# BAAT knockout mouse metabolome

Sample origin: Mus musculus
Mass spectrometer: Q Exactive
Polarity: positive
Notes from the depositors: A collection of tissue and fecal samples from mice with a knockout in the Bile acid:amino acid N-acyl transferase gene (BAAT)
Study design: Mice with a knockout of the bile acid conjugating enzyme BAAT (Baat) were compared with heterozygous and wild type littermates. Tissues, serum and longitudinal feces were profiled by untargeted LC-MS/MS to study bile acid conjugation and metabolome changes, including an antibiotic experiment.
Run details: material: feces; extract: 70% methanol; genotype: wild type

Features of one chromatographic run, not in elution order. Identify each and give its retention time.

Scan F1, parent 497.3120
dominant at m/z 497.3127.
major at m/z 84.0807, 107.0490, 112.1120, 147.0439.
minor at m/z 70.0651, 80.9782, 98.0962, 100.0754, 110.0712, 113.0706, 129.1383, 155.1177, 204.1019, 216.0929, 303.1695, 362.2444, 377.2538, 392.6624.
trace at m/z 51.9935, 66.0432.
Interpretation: Likely formula C28H40N4O4 ([M+H]+, ion C28H41N4O4+). RT = 3.3 min.
Candidates for C28H40N4O4 [M+H]+, with the chance of each: O=C1CC(c2ccc(O)cc2)NCCCNCCCCN(C(=O)CCc2ccc(O)cc2)CCCN1 (in silico), p=0.20; something else, p=0.80
Assigned peaks: 497.3127 = precursor; 377.2538 = C20H33N4O3+ (loss of C8H8O); 362.2444 = C20H32N3O3+ (loss of C8H9NO); 303.1695 = C17H23N2O3+ (loss of C11H18N2O); 216.0929 = C17H12+•; 204.1019 = C12H14NO2+; 155.1177 = C8H15N2O+; 147.0439 = C9H7O2+; 129.1383 = C7H17N2+; 113.0706 = C5H9N2O+; 112.1120 = C7H14N+; 110.0712 = C5H8N3+; 107.0490 = C7H7O+; 100.0754 = C5H10NO+; 98.0962 = C6H12N+; 84.0807 = C5H10N+; 70.0651 = C4H8N+

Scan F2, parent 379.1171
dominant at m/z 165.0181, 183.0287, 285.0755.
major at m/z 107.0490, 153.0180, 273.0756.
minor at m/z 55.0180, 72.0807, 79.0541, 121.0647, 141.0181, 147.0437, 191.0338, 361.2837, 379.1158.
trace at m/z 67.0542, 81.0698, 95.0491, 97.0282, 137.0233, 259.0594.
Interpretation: Composition C22H19O6+; not identified further. Class: Diarylheptanoids. RT = 6.0 min.
Assigned peaks: 379.1158 = precursor; 285.0755 = C16H13O5+ (loss of C6H6O); 273.0756 = C15H13O5+ (loss of C7H6O); 191.0338 = C10H7O4+ (loss of C12H12O2); 183.0287 = C8H7O5+ (loss of C14H12O); 165.0181 = C8H5O4+; 153.0180 = C7H5O4+; 147.0437 = C9H7O2+; 141.0181 = C6H5O4+; 121.0647 = C8H9O+; 107.0490 = C7H7O+; 79.0541 = C6H7+; 55.0180 = C3H3O+

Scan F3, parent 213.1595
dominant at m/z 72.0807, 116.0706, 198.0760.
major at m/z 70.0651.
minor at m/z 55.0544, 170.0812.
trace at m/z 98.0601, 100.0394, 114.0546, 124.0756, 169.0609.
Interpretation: Composition C11H21N2O2+; not identified further. RT = 1.3 min.
Assigned peaks: 116.0706 = C5H10NO2+ (loss of C6H11N); 72.0807 = C4H10N+ (loss of C7H11NO2); 70.0651 = C4H8N+ (loss of C7H13NO2); 55.0544 = C4H7+ (loss of C7H14N2O2)

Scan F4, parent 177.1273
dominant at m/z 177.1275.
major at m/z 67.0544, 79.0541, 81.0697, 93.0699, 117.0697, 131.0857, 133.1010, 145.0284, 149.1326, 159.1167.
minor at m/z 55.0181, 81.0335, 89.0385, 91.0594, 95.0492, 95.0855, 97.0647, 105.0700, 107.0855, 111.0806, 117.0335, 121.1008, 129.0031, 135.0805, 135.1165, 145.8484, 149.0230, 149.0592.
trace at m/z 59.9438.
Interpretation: Composition C12H17O+; not identified further. RT = 5.6 min.
Assigned peaks: 177.1275 = precursor; 159.1167 = C12H15+ (loss of H2O); 149.1326 = C11H17+ (loss of CO); 135.1165 = C10H15+ (loss of C2H2O); 135.0805 = C9H11O+ (loss of C3H6); 133.1010 = C10H13+ (loss of C2H4O); 131.0857 = C10H11+ (loss of C2H6O); 121.1008 = C9H13+ (loss of C3H4O); 117.0697 = C9H9+ (loss of C3H8O); 111.0806 = C7H11O+ (loss of C5H6); 107.0855 = C8H11+ (loss of C4H6O); 105.0700 = C8H9+ (loss of C4H8O); 97.0647 = C6H9O+ (loss of C6H8); 95.0855 = C7H11+ (loss of C5H6O); 95.0492 = C6H7O+ (loss of C6H10); 93.0699 = C7H9+ (loss of C5H8O); 89.0385 = C7H5+ (loss of C5H12O); 81.0697 = C6H9+ (loss of C6H8O); 81.0335 = C5H5O+ (loss of C7H12); 79.0541 = C6H7+ (loss of C6H10O); 67.0544 = C5H7+ (loss of C7H10O); 55.0181 = C3H3O+ (loss of C9H14)

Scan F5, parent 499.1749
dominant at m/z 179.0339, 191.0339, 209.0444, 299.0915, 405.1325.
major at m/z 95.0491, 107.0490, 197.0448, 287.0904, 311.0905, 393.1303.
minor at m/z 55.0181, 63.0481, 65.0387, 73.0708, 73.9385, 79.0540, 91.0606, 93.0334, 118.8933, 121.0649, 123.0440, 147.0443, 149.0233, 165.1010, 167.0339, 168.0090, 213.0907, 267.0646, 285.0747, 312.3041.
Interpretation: Likely formula C30H26O7 ([M+H]+, ion C30H27O7+). Class: Diarylheptanoids. RT = 6.5 min.
Candidates for C30H26O7 [M+H]+, with the chance of each: COc1c(Cc2ccccc2O)c(O)c2c(c1Cc1ccccc1O)OC(c1ccc(O)cc1)CC2=O (in silico), p=0.04; COc1c(Cc2ccccc2O)c(O)c(Cc2ccccc2O)c(O)c1C(=O)C=Cc1cccc(O)c1 (in silico), p=0.03; COc1c(Cc2ccccc2O)c(O)c(Cc2ccccc2O)c2c1C(=O)CC(c1ccc(O)cc1)O2 (in silico), p=0.03; something else, p=0.90
Assigned peaks: 405.1325 = C24H21O6+ (loss of C6H6O); 311.0905 = C18H15O5+ (loss of C12H12O2); 299.0915 = C17H15O5+; 287.0904 = C16H15O5+; 285.0747 = C16H13O5+; 267.0646 = C16H11O4+; 213.0907 = C14H13O2+; 209.0444 = C10H9O5+; 197.0448 = C9H9O5+; 191.0339 = C10H7O4+; 179.0339 = C9H7O4+; 167.0339 = C8H7O4+; 149.0233 = C8H5O3+; 147.0443 = C9H7O2+; 123.0440 = C7H7O2+; 121.0649 = C8H9O+; 107.0490 = C7H7O+; 95.0491 = C6H7O+; 93.0334 = C6H5O+; 79.0540 = C6H7+; 65.0387 = C5H5+; 55.0181 = C3H3O+

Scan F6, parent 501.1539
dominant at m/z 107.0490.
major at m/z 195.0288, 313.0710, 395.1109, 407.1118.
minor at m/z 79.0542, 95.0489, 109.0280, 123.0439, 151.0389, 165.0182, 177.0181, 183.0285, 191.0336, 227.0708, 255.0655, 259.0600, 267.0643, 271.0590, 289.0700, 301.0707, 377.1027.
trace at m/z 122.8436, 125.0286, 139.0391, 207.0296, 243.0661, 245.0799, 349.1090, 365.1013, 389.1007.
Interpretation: Likely formula C29H24O8 ([M+H]+, ion C29H25O8+). Class: Diarylheptanoids. RT = 6.0 min.
Candidates for C29H24O8 [M+H]+, with the chance of each: gericudranin D, O=C1c2c(O)c(Cc3ccc(O)cc3)c(O)c(Cc3ccc(O)cc3)c2OC(c2ccc(O)cc2)C1O, p=0.14; something else, p=0.86
Assigned peaks: 407.1118 = C23H19O7+ (loss of C6H6O); 377.1027 = C22H17O6+ (loss of C7H8O2); 313.0710 = C17H13O6+ (loss of C12H12O2); 301.0707 = C16H13O6+; 289.0700 = C15H13O6+; 271.0590 = C15H11O5+; 267.0643 = C16H11O4+; 259.0600 = C14H11O5+; 255.0655 = C15H11O4+; 227.0708 = C14H11O3+; 195.0288 = C9H7O5+; 191.0336 = C10H7O4+; 183.0285 = C8H7O5+; 177.0181 = C9H5O4+; 165.0182 = C8H5O4+; 151.0389 = C8H7O3+; 123.0439 = C7H7O2+; 109.0280 = C6H5O2+; 107.0490 = C7H7O+; 95.0489 = C6H7O+; 79.0542 = C6H7+
